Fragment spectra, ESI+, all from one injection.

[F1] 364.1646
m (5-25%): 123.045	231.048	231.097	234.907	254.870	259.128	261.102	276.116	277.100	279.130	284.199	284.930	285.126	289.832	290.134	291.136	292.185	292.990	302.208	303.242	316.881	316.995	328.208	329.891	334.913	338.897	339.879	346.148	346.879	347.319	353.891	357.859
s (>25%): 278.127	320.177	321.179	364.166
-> C21H21N3O3, seen as [M+H]+; assigned to Ozenoxacin, CNc1ncc(-c2ccc3c(=O)c(C(=O)O)cn(C4CC4)c3c2C)cc1C. Likely class: Quinolines and derivatives. Elutes at 248 s.
Peak formulas, by exact mass: m/z 364.166 C21H22N3O3+ precursor | m/z 320.177 C20H22N3O+ (CO2 lost) | m/z 291.136 C20H19O2+ (CH3N3O lost) | m/z 278.127 C17H16N3O+ (C4H6O2 lost) | m/z 277.100 C17H13N2O2+ (C4H9NO lost) | m/z 276.116 C17H14N3O+ (C4H8O2 lost) | m/z 261.102 C17H13N2O+ (C4H9NO2 lost) | m/z 123.045 C7H7O2+
Candidates for C21H21N3O3 [M+H]+, with the chance of each: Ozenoxacin, CNc1ncc(-c2ccc3c(=O)c(C(=O)O)cn(C4CC4)c3c2C)cc1C: 100% | something else: 0%

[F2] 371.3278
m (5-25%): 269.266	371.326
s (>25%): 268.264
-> The ion is C21H43N2O3+. Elutes at 314 s.
Peak formulas, by exact mass: m/z 371.326 C21H43N2O3+ precursor | m/z 268.264 C17H34NO+ (C4H9NO2 lost)

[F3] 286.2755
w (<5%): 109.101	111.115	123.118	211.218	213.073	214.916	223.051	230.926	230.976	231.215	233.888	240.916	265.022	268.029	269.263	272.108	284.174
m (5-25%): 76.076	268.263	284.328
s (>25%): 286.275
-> Likely formula C17H35NO2 ([M+H]+, ion C17H36NO2+). Likely class: Fatty Acyls. Elutes at 386 s.
Peak formulas, by exact mass: m/z 286.275 C17H36NO2+ precursor | m/z 268.263 C17H34NO+ (H2O lost) | m/z 123.118 C9H15+ (C8H21NO2 lost) | m/z 109.101 C8H13+ (C9H23NO2 lost) | m/z 76.076 C3H10NO+
Candidates for C17H35NO2 [M+H]+, with the chance of each: N-(2-hydroxypropyl)tetradecanamide, CCCCCCCCCCCCCC(=O)NCC(C)O: 46% | something else: 54%

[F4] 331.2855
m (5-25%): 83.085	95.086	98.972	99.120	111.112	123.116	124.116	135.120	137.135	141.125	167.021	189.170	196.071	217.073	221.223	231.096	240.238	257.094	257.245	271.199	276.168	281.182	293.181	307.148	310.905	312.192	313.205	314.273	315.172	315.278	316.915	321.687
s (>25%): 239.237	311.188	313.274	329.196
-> The ion is C19H39O4+. Elutes at 431 s.
Peak formulas, by exact mass: m/z 313.274 C19H37O3+ (H2O lost) | m/z 257.245 C16H33O2+ (C3H6O2 lost) | m/z 239.237 C16H31O+ (C3H8O3 lost) | m/z 123.116 C9H15+ | m/z 95.086 C7H11+ | m/z 83.085 C6H11+

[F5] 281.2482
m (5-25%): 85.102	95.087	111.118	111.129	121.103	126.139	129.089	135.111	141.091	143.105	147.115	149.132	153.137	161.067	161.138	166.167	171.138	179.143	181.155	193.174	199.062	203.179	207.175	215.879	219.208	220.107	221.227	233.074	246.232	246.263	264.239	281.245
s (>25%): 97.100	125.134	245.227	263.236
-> The ion is C18H33O2+. Elutes at 440 s.
Peak formulas, by exact mass: m/z 281.245 C18H33O2+ precursor | m/z 263.236 C18H31O+ (H2O lost) | m/z 245.227 C18H29+ (2 H2O lost) | m/z 221.227 C16H29+ (C2H4O2 lost) | m/z 207.175 C14H23O+ (C4H10O lost) | m/z 203.179 C15H23+ (C3H10O2 lost) | m/z 179.143 C12H19O+ (C6H14O lost) | m/z 171.138 C10H19O2+ (C8H14 lost) | m/z 149.132 C11H17+ (C7H16O2 lost) | m/z 141.091 C8H13O2+ (C10H20 lost) | m/z 125.134 C9H17+ (C9H16O2 lost) | m/z 121.103 C9H13+ (C9H20O2 lost) | m/z 111.118 C8H15+ (C10H18O2 lost) | m/z 97.100 C7H13+ (C11H20O2 lost) | m/z 95.087 C7H11+ (C11H22O2 lost) | m/z 85.102 C6H13+ (C12H20O2 lost)

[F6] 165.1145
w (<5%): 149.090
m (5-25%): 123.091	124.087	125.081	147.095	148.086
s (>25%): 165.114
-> Tentative composition C8H13N4+. Elutes at 597 s.
Peak formulas, by exact mass: m/z 165.114 C8H13N4+ precursor | m/z 148.086 C8H10N3+ (NH3 lost) | m/z 125.081 C5H9N4+ (C3H4 lost) | m/z 124.087 C6H10N3+ (C2H3N lost) | m/z 123.091 C7H11N2+ (CH2N2 lost)

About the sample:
Source: Homo sapiens
Mass spectrometer: maXis
Extract: ethanol-water 1:1
Clinical group: healthy
Material: facial skin swab
Method: C18 reverse phase, ESI positive, maXis
Title: Shiseido skin samples
MassIVE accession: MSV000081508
